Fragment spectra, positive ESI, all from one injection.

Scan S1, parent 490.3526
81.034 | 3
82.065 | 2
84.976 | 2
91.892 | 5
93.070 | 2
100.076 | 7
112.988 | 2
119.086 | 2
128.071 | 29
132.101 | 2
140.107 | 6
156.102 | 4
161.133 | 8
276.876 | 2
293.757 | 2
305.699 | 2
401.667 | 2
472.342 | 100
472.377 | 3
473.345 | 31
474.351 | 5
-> Ion formula C29H48NO5+; adduct and structure open. Confidence 0.99. Retention 209 s.
Peak formulas, by exact mass: 100.076: C5H10NO+ | 128.071: C6H10NO2+ | 140.107: C8H14NO+ | 161.133: C12H17+ | 472.342: C29H46NO4+ (loss of H2O)

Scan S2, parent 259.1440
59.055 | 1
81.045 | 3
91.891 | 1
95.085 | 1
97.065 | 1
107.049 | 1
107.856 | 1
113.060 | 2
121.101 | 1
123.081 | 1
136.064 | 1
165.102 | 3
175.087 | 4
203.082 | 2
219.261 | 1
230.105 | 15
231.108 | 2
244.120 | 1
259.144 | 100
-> C15H19N2O2+; most likely C15H18N2O2 as [M+H]+. No structure assigned. Confidence 0.82. Retention 210 s.
Candidates for C15H18N2O2 [M+H]+, with the chance of each: 3-butan-2-yl-6-[(4-hydroxyphenyl)methyl]-1H-pyrazin-2-one, CCC(C)c1ncc(Cc2ccc(O)cc2)[nH]c1=O (46%) | N-(4-hydroxy-2-methyl-3-propylquinolin-6-yl)acetamide, CCCc1c(C)nc2ccc(NC(C)=O)cc2c1O (6%) | not listed (48%)
Peak formulas, by exact mass: 81.045: C4H5N2+ (loss of C11H14O2) | 95.085: C7H11+ (loss of C8H8N2O2) | 97.065: C6H9O+ (loss of C9H10N2O) | 107.049: C7H7O+ (loss of C8H12N2O) | 113.060: C6H9O2+ (loss of C9H10N2) | 121.101: C9H13+ (loss of C6H6N2O2) | 123.081: C8H11O+ (loss of C7H8N2O) | 165.102: C9H13N2O+ (loss of C6H6O) | 175.087: C10H11N2O+ (loss of C5H8O) | 203.082: C11H11N2O2+ (loss of C4H8) | 230.105: C13H14N2O2+• | 259.144: precursor

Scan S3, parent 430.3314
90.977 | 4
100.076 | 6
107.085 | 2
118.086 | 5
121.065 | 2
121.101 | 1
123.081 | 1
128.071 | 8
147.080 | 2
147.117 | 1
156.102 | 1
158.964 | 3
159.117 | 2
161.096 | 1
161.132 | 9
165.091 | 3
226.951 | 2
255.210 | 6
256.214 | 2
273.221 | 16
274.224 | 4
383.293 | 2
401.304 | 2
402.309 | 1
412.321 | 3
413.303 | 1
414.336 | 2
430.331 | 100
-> Ion formula C27H44NO3+; adduct and structure open. Likely class: Steroids and steroid derivatives. Confidence 0.99. Retention 212 s.
Peak formulas, by exact mass: 100.076: C5H10NO+ | 107.085: C8H11+ | 118.086: C5H12NO2+ | 121.065: C8H9O+ | 121.101: C9H13+ | 123.081: C8H11O+ | 128.071: C6H10NO2+ | 147.080: C10H11O+ | 147.117: C11H15+ | 156.102: C8H14NO2+ | 159.117: C12H15+ | 161.096: C11H13O+ | 161.132: C12H17+ | 165.091: C10H13O2+ | 255.210: C19H27+ (loss of C8H17NO3) | 273.221: C19H29O+ (loss of C8H15NO2) | 383.293: C26H39O2+ (loss of CH5NO) | 401.304: C26H41O3+ (loss of CH3N) | 412.321: C27H42NO2+ (loss of H2O) | 430.331: precursor

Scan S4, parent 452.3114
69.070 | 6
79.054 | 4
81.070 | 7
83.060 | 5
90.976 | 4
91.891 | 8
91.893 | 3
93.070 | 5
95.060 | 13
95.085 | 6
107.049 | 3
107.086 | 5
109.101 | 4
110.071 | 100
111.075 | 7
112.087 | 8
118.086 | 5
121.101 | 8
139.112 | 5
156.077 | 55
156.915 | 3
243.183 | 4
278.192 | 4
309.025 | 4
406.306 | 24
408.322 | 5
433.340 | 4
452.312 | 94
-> C24H42N3O5+; most likely C24H41N3O5 as [M+H]+. No structure assigned. Likely class: Carboxylic acids and derivatives. Confidence 0.91. Retention 213 s.
Candidates for C24H41N3O5 [M+H]+, with the chance of each: O=C(O)CCCCCCCCCCCCCCCCC(=O)NC(Cc1cnc[nH]1)C(=O)O (in silico) (12%) | O=C(CCCCCCCC1OC1CCCCCCCCO)NC(Cc1cnc[nH]1)C(=O)O (in silico) (4%) | not listed (84%)
Peak formulas, by exact mass: 69.070: C5H9+ | 81.070: C6H9+ | 83.060: C4H7N2+ | 93.070: C7H9+ | 95.060: C5H7N2+ | 95.085: C7H11+ | 107.086: C8H11+ | 109.101: C8H13+ | 110.071: C5H8N3+ | 112.087: C5H10N3+ | 118.086: C5H12NO2+ | 121.101: C9H13+ | 139.112: C9H15O+ | 156.077: C6H10N3O2+ | 406.306: C23H40N3O3+ (loss of CH2O2) | 408.322: C23H42N3O3+ (loss of CO2) | 452.312: precursor

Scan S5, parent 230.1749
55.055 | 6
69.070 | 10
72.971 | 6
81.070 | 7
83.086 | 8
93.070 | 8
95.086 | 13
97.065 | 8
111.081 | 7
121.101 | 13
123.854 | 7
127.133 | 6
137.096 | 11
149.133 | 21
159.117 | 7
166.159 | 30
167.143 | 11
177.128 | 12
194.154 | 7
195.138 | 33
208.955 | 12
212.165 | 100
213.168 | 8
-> C12H24NO3+; most likely C12H23NO3 as [M+H]+. No structure assigned. Likely class: Fatty Acyls. Confidence 0.94. Retention 213 s.
Candidates for C12H23NO3 [M+H]+, with the chance of each: 12-amino-12-oxododecanoic acid, NC(=O)CCCCCCCCCCC(=O)O (in silico) (21%) | not listed (79%)
Peak formulas, by exact mass: 55.055: C4H7+ (loss of C8H17NO3) | 69.070: C5H9+ (loss of C7H15NO3) | 81.070: C6H9+ (loss of C6H15NO3) | 83.086: C6H11+ (loss of C6H13NO3) | 93.070: C7H9+ (loss of C5H15NO3) | 95.086: C7H11+ (loss of C5H13NO3) | 97.065: C6H9O+ (loss of C6H15NO2) | 111.081: C7H11O+ (loss of C5H13NO2) | 121.101: C9H13+ (loss of C3H11NO3) | 137.096: C9H13O+ (loss of C3H11NO2) | 149.133: C11H17+ (loss of CH7NO3) | 159.117: C12H15+ (loss of H9NO3) | 166.159: C11H20N+ (loss of CH2O2 + H2O) | 167.143: C11H19O+ (loss of CH5NO2) | 177.128: C12H17O+ (loss of 2 H2O + NH3) | 194.154: C12H20NO+ (loss of 2 H2O) | 195.138: C12H19O2+ (loss of H2O + NH3) | 212.165: C12H22NO2+ (loss of H2O)

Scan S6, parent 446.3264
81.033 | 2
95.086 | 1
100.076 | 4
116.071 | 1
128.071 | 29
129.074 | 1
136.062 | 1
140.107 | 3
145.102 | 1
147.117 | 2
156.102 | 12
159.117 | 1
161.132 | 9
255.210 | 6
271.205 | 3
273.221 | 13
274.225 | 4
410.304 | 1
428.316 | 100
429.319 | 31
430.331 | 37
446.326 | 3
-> Ion formula C27H44NO4+; adduct and structure open. Confidence 1.00. Retention 215 s.
Peak formulas, by exact mass: 100.076: C5H10NO+ | 128.071: C6H10NO2+ | 156.102: C8H14NO2+ | 161.132: C12H17+ | 255.210: C19H27+ (loss of C8H17NO4) | 273.221: C19H29O+ (loss of C8H15NO3) | 428.316: C27H42NO3+ (loss of H2O) | 446.326: precursor

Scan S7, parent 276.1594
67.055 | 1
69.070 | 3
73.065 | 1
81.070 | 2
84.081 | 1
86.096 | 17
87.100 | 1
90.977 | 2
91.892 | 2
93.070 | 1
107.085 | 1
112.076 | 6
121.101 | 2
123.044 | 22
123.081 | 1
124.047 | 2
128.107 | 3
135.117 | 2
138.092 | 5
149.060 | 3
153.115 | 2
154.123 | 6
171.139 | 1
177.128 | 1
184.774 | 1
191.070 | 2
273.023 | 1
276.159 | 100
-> C16H22NO3+; most likely C16H21NO3 as [M+H]+. No structure assigned. Confidence 0.94. Retention 215 s.
Candidates for C16H21NO3 [M+H]+, with the chance of each: O=C(C=CCCc1ccc(O)c(O)c1)N1CCCCC1 (in silico) (18%) | not listed (82%)
Peak formulas, by exact mass: 67.055: C5H7+ | 69.070: C5H9+ | 73.065: C4H9O+ | 81.070: C6H9+ (loss of C10H13NO3) | 84.081: C5H10N+ (loss of C11H12O3) | 86.096: C5H12N+ (loss of C11H10O3) | 93.070: C7H9+ (loss of C9H13NO3) | 107.085: C8H11+ (loss of C8H11NO3) | 112.076: C6H10NO+ (loss of C10H12O2) | 121.101: C9H13+ (loss of C7H9NO3) | 123.044: C7H7O2+ (loss of C9H15NO) | 123.081: C8H11O+ (loss of C8H11NO2) | 128.107: C7H14NO+ (loss of C9H8O2) | 135.117: C10H15+ (loss of C6H7NO3) | 138.092: C8H12NO+ (loss of C8H10O2) | 149.060: C9H9O2+ (loss of C7H13NO) | 154.123: C9H16NO+ (loss of C7H6O2) | 171.139: C10H19O2+ (loss of C6H3NO) | 177.128: C12H17O+ (loss of C4H5NO2) | 191.070: C11H11O3+ (loss of C5H11N) | 276.159: precursor

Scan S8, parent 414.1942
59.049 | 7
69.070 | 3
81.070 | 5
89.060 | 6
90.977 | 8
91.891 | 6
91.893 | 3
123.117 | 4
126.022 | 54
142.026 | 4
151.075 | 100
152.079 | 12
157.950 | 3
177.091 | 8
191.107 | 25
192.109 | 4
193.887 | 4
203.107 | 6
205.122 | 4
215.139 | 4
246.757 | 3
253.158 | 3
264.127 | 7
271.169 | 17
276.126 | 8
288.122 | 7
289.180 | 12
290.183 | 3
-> C20H32NO6S+; most likely C20H31NO6S as [M+H]+. No structure assigned. Likely class: Benzopyrans. Confidence 0.93. Retention 216 s.
Candidates for C20H31NO6S [M+H]+, with the chance of each: Cc1c(O)cc2c(c1C)OC(C)(CCCC(C)C(=O)NCCS(=O)(=O)O)CC2 (in silico) (23%) | not listed (77%)
Peak formulas, by exact mass: 59.049: C3H7O+ | 81.070: C6H9+ | 89.060: C4H9O2+ | 123.117: C9H15+ | 126.022: C2H8NO3S+ | 151.075: C9H11O2+ | 177.091: C11H13O2+ | 191.107: C12H15O2+ | 203.107: C13H15O2+ | 264.127: C11H22NO4S+ (loss of C9H10O2) | 271.169: C18H23O2+ (loss of C2H9NO4S) | 276.126: C12H22NO4S+ (loss of C8H10O2) | 289.180: C18H25O3+ (loss of C2H7NO3S)

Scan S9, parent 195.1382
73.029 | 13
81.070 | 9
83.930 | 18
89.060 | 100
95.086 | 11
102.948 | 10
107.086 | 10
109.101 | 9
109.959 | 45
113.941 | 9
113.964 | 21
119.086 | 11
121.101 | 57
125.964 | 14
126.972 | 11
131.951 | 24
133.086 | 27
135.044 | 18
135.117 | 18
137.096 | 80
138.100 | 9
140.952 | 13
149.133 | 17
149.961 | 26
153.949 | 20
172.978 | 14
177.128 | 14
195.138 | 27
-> C12H19O2+; most likely C12H18O2 as [M+H]+. No structure assigned. Confidence 0.90. Retention 218 s.
Peak formulas, by exact mass: 73.029: C3H5O2+ (loss of C9H14) | 81.070: C6H9+ (loss of C6H10O2) | 95.086: C7H11+ (loss of C5H8O2) | 107.086: C8H11+ (loss of C4H8O2) | 109.101: C8H13+ (loss of C4H6O2) | 119.086: C9H11+ (loss of C3H8O2) | 121.101: C9H13+ (loss of C3H6O2) | 135.117: C10H15+ (loss of C2H4O2) | 137.096: C9H13O+ (loss of C3H6O) | 149.133: C11H17+ (loss of CH2O2) | 177.128: C12H17O+ (loss of H2O) | 195.138: precursor

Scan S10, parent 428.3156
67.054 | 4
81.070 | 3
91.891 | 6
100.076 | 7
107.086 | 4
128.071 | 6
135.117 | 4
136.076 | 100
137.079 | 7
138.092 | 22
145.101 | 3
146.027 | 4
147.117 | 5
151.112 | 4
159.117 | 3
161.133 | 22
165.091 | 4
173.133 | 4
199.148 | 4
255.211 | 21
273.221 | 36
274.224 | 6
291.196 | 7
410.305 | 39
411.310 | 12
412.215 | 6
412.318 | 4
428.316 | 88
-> Ion formula C27H42NO3+; adduct and structure open. Likely class: Steroids and steroid derivatives. Confidence 1.00. May be an in-source fragment of S6. Retention 218 s.
Peak formulas, by exact mass: 100.076: C5H10NO+ | 128.071: C6H10NO2+ | 135.117: C10H15+ | 136.076: C8H10NO+ | 138.092: C8H12NO+ | 147.117: C11H15+ | 161.133: C12H17+ | 165.091: C10H13O2+ | 255.211: C19H27+ (loss of C8H15NO3) | 273.221: C19H29O+ (loss of C8H13NO2) | 291.196: C18H27O3+ (loss of C9H15N) | 410.305: C27H40NO2+ (loss of H2O) | 428.316: precursor

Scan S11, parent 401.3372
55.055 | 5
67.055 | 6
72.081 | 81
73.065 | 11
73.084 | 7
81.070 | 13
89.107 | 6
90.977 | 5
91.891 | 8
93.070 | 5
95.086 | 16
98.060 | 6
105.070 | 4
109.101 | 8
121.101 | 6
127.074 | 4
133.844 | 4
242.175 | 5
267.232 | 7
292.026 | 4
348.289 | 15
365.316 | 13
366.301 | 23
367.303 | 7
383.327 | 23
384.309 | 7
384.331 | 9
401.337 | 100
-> C22H45N2O4+; most likely C22H44N2O4 as [M+H]+. No structure assigned. Confidence 0.95. Retention 221 s.
Peak formulas, by exact mass: 55.055: C4H7+ | 67.055: C5H7+ | 72.081: C4H10N+ | 73.065: C4H9O+ | 81.070: C6H9+ | 89.107: C4H13N2+ | 93.070: C7H9+ | 95.086: C7H11+ | 98.060: C5H8NO+ | 105.070: C8H9+ | 109.101: C8H13+ | 121.101: C9H13+ | 242.175: C13H24NO3+ (loss of C9H21NO) | 267.232: C17H31O2+ (loss of C5H14N2O2) | 348.289: C22H38NO2+ (loss of 2 H2O + NH3) | 365.316: C22H41N2O2+ (loss of 2 H2O) | 366.301: C22H40NO3+ (loss of H2O + NH3) | 383.327: C22H43N2O3+ (loss of H2O) | 401.337: precursor

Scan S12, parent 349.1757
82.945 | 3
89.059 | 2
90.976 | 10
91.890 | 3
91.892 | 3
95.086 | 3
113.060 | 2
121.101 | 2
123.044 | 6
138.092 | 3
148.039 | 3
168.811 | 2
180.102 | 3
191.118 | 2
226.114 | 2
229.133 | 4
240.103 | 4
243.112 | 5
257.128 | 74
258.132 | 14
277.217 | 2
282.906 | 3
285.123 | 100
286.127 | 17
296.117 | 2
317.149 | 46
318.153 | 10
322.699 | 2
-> C18H25N2O5+; most likely C18H24N2O5 as [M+H]+. No structure assigned. Confidence 0.92. Retention 222 s.
Peak formulas, by exact mass: 123.044: C7H7O2+ | 243.112: C14H15N2O2+ (loss of C4H10O3) | 257.128: C15H17N2O2+ (loss of C3H8O3) | 285.123: C16H17N2O3+ (loss of C2H8O2) | 317.149: C17H21N2O4+ (loss of CH4O)

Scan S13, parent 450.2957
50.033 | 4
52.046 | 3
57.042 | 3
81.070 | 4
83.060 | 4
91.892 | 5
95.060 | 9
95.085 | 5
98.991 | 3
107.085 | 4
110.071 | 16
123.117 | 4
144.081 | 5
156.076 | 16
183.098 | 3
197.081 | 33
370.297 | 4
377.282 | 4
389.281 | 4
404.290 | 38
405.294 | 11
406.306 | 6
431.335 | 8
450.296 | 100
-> C24H40N3O5+; most likely C24H39N3O5 as [M+H]+. No structure assigned. Likely class: Carboxylic acids and derivatives. Confidence 0.76. Retention 223 s.
Peak formulas, by exact mass: 81.070: C6H9+ | 83.060: C4H7N2+ | 95.060: C5H7N2+ | 95.085: C7H11+ | 107.085: C8H11+ | 110.071: C5H8N3+ | 123.117: C9H15+ | 144.081: C10H10N+ | 156.076: C6H10N3O2+ | 183.098: C5H15N2O5+ | 197.081: C10H13O4+ | 389.281: C23H37N2O3+ (loss of CH3NO2) | 404.290: C23H38N3O3+ (loss of CH2O2) | 406.306: C23H40N3O3+ (loss of CO2) | 450.296: precursor

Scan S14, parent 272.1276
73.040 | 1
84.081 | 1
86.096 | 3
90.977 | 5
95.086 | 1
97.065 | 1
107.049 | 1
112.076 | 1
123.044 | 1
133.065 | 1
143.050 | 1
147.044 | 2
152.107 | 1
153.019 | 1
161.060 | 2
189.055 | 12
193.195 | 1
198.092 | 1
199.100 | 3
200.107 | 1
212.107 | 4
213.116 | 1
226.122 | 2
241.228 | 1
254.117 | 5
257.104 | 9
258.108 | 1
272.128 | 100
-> Ion formula C16H18NO3+; adduct and structure open. Confidence 0.99. Retention 224 s.
Peak formulas, by exact mass: 84.081: C5H10N+ (loss of C11H8O3) | 86.096: C5H12N+ (loss of C11H6O3) | 95.086: C7H11+ (loss of C9H7NO3) | 97.065: C6H9O+ (loss of C10H9NO2) | 107.049: C7H7O+ (loss of C9H11NO2) | 112.076: C6H10NO+ (loss of C10H8O2) | 123.044: C7H7O2+ (loss of C9H11NO) | 133.065: C9H9O+ (loss of C7H9NO2) | 143.050: C10H7O+ (loss of C6H11NO2) | 147.044: C9H7O2+ (loss of C7H11NO) | 152.107: C9H14NO+ (loss of C7H4O2) | 161.060: C10H9O2+ (loss of C6H9NO) | 189.055: C11H9O3+ (loss of C5H9N) | 198.092: C13H12NO+ (loss of C3H6O2) | 199.100: C13H13NO+• | 200.107: C13H14NO+ (loss of C3H4O2) | 212.107: C14H14NO+ (loss of C2H4O2) | 226.122: C15H16NO+ (loss of CH2O2) | 254.117: C16H16NO2+ (loss of H2O) | 257.104: C15H15NO3+• | 272.128: precursor

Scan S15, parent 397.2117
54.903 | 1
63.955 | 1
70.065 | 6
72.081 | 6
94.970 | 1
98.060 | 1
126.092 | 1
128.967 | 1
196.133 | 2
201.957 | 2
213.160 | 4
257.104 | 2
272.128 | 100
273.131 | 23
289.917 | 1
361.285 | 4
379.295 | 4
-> Ion formula C23H29N2O4+; adduct and structure open. Confidence 0.97. Retention 226 s.
Peak formulas, by exact mass: 70.065: C4H8N+ | 72.081: C4H10N+ | 213.160: C11H21N2O2+ (loss of C12H8O2) | 272.128: C16H18NO3+ (loss of C7H11NO)

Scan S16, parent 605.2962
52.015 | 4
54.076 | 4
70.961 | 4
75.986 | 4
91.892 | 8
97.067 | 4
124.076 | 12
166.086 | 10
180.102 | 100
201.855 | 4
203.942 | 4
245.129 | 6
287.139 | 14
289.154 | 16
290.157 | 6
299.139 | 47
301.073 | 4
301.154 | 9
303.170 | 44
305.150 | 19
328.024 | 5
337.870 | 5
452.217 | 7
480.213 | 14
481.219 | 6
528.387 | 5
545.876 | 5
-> C33H41N4O7+; most likely C33H40N4O7 as [M+H]+. No structure assigned. Likely class: Tetrapyrroles and derivatives. Confidence 0.94. Retention 229 s.
Peak formulas, by exact mass: 124.076: C7H10NO+ | 166.086: C9H12NO2+ | 180.102: C10H14NO2+ | 245.129: C14H17N2O2+ | 287.139: C16H19N2O3+ | 289.154: C16H21N2O3+ | 299.139: C17H19N2O3+ | 301.073: C17H9N4O2+ | 301.154: C17H21N2O3+ | 303.170: C17H23N2O3+ | 305.150: C16H21N2O4+ | 452.217: C25H30N3O5+ (loss of C8H11NO2) | 480.213: C26H30N3O6+ (loss of C7H11NO)

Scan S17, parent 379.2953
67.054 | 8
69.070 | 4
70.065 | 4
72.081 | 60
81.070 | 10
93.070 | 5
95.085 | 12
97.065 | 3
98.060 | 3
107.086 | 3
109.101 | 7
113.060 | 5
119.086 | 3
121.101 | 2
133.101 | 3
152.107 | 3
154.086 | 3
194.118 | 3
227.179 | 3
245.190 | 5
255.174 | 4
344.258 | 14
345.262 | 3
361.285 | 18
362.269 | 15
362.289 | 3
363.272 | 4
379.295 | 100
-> C22H39N2O3+; most likely C22H38N2O3 as [M+H]+. No structure assigned. Confidence 0.84. Retention 231 s.
Peak formulas, by exact mass: 67.054: C5H7+ | 69.070: C5H9+ | 70.065: C4H8N+ | 72.081: C4H10N+ | 81.070: C6H9+ | 93.070: C7H9+ | 95.085: C7H11+ | 97.065: C6H9O+ | 98.060: C5H8NO+ | 107.086: C8H11+ | 109.101: C8H13+ | 113.060: C6H9O2+ | 119.086: C9H11+ | 121.101: C9H13+ | 133.101: C10H13+ | 152.107: C9H14NO+ | 154.086: C8H12NO2+ | 194.118: C11H16NO2+ (loss of C11H23NO) | 245.190: C17H25O+ (loss of C5H14N2O2) | 344.258: C22H34NO2+ (loss of H2O + NH3) | 361.285: C22H37N2O2+ (loss of H2O) | 362.269: C22H36NO3+ (loss of NH3) | 379.295: precursor

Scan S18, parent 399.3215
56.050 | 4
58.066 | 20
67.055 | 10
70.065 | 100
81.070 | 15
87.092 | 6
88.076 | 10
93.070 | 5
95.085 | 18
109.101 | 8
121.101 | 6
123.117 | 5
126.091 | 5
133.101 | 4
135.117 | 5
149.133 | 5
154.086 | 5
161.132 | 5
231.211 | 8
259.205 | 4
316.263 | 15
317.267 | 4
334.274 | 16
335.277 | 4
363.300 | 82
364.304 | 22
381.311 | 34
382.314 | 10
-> C22H43N2O4+; most likely C22H42N2O4 as [M+H]+. No structure assigned. Confidence 0.91. Retention 233 s.
Peak formulas, by exact mass: 58.066: C3H8N+ | 67.055: C5H7+ | 70.065: C4H8N+ | 81.070: C6H9+ | 87.092: C4H11N2+ | 88.076: C4H10NO+ | 93.070: C7H9+ | 95.085: C7H11+ | 109.101: C8H13+ | 121.101: C9H13+ | 123.117: C9H15+ | 126.091: C7H12NO+ | 135.117: C10H15+ | 149.133: C11H17+ | 154.086: C8H12NO2+ | 161.132: C12H17+ | 316.263: C21H34NO+ (loss of CH9NO3) | 334.274: C21H36NO2+ (loss of CH7NO2) | 363.300: C22H39N2O2+ (loss of 2 H2O) | 381.311: C22H41N2O3+ (loss of H2O)

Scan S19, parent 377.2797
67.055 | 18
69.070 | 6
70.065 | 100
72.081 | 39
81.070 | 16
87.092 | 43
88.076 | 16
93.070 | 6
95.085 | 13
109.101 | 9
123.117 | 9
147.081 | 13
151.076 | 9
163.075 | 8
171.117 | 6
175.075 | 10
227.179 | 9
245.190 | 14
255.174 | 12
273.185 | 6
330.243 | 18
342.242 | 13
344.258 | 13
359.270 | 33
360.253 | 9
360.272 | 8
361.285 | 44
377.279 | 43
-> Ion formula C22H37N2O3+; adduct and structure open. Confidence 0.91. Retention 234 s.
Peak formulas, by exact mass: 67.055: C5H7+ | 69.070: C5H9+ | 70.065: C4H8N+ | 72.081: C4H10N+ | 81.070: C6H9+ | 87.092: C4H11N2+ | 88.076: C4H10NO+ | 93.070: C7H9+ | 95.085: C7H11+ | 109.101: C8H13+ | 123.117: C9H15+ | 147.081: C10H11O+ | 151.076: C9H11O2+ | 163.075: C10H11O2+ | 171.117: C13H15+ | 175.075: C11H11O2+ | 227.179: C17H23+ (loss of C5H14N2O3) | 245.190: C17H25O+ (loss of C5H12N2O2) | 273.185: C18H25O2+ (loss of C4H12N2O) | 330.243: C21H32NO2+ (loss of CH5NO) | 342.242: C22H32NO2+ (loss of H2O + NH3) | 359.270: C22H35N2O2+ (loss of H2O) | 360.253: C22H34NO3+ (loss of NH3) | 377.279: precursor

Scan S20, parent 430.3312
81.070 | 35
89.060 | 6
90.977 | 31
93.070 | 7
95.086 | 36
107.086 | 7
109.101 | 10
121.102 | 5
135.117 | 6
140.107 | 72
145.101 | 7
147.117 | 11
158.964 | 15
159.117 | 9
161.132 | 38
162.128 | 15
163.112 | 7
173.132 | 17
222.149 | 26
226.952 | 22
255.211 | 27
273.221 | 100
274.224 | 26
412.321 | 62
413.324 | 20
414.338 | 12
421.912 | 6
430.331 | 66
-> Ion formula C27H44NO3+; adduct and structure open. Likely class: Steroids and steroid derivatives. Confidence 1.00. Retention 234 s.
Peak formulas, by exact mass: 81.070: C6H9+ | 93.070: C7H9+ | 95.086: C7H11+ | 107.086: C8H11+ | 109.101: C8H13+ | 121.102: C9H13+ | 135.117: C10H15+ | 140.107: C8H14NO+ | 145.101: C11H13+ | 147.117: C11H15+ | 159.117: C12H15+ | 161.132: C12H17+ | 162.128: C11H16N+ | 163.112: C11H15O+ | 173.132: C13H17+ | 222.149: C13H20NO2+ | 255.211: C19H27+ (loss of C8H17NO3) | 273.221: C19H29O+ (loss of C8H15NO2) | 412.321: C27H42NO2+ (loss of H2O) | 430.331: precursor

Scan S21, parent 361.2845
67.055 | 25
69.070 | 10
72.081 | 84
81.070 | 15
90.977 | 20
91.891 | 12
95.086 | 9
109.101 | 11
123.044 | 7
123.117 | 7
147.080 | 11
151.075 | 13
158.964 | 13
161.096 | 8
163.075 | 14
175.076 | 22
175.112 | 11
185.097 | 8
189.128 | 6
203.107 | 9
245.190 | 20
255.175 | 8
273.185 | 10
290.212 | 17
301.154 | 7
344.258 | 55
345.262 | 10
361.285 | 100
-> Ion formula C22H37N2O2+; adduct and structure open. Confidence 0.92. Retention 236 s.
Peak formulas, by exact mass: 67.055: C5H7+ | 69.070: C5H9+ | 72.081: C4H10N+ | 81.070: C6H9+ | 95.086: C7H11+ | 109.101: C8H13+ | 123.044: C7H7O2+ | 123.117: C9H15+ | 147.080: C10H11O+ | 151.075: C9H11O2+ | 161.096: C11H13O+ | 163.075: C10H11O2+ (loss of C12H26N2) | 175.076: C11H11O2+ (loss of C11H26N2) | 175.112: C12H15O+ (loss of C10H22N2O) | 185.097: C13H13O+ (loss of C9H24N2O) | 189.128: C13H17O+ (loss of C9H20N2O) | 203.107: C13H15O2+ (loss of C9H22N2) | 245.190: C17H25O+ (loss of C5H12N2O) | 273.185: C18H25O2+ (loss of C4H12N2) | 290.212: C18H28NO2+ (loss of C4H9N) | 344.258: C22H34NO2+ (loss of NH3) | 361.285: precursor

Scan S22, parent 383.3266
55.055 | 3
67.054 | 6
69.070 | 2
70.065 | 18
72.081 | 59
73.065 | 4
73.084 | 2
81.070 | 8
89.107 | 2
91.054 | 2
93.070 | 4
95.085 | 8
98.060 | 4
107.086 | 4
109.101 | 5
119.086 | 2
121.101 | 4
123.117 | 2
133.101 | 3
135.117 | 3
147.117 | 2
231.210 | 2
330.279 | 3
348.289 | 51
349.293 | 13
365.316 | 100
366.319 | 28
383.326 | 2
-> C22H43N2O3+; most likely C22H42N2O3 as [M+H]+. No structure assigned. Confidence 0.97. Retention 237 s.
Peak formulas, by exact mass: 67.054: C5H7+ | 70.065: C4H8N+ | 72.081: C4H10N+ | 81.070: C6H9+ | 93.070: C7H9+ | 95.085: C7H11+ | 109.101: C8H13+ | 121.101: C9H13+ | 348.289: C22H38NO2+ (loss of H2O + NH3) | 365.316: C22H41N2O2+ (loss of H2O) | 383.326: precursor

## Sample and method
Organism or sample type: Homo sapiens
Mass spectrometer: Q Exactive
Preparation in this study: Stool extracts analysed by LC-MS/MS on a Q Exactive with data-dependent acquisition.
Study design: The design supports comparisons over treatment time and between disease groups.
Run details: clinical group: inflammatory bowel disease; material: feces; time: week 14
Study: Untargeted Metabolomics Samples UCSD
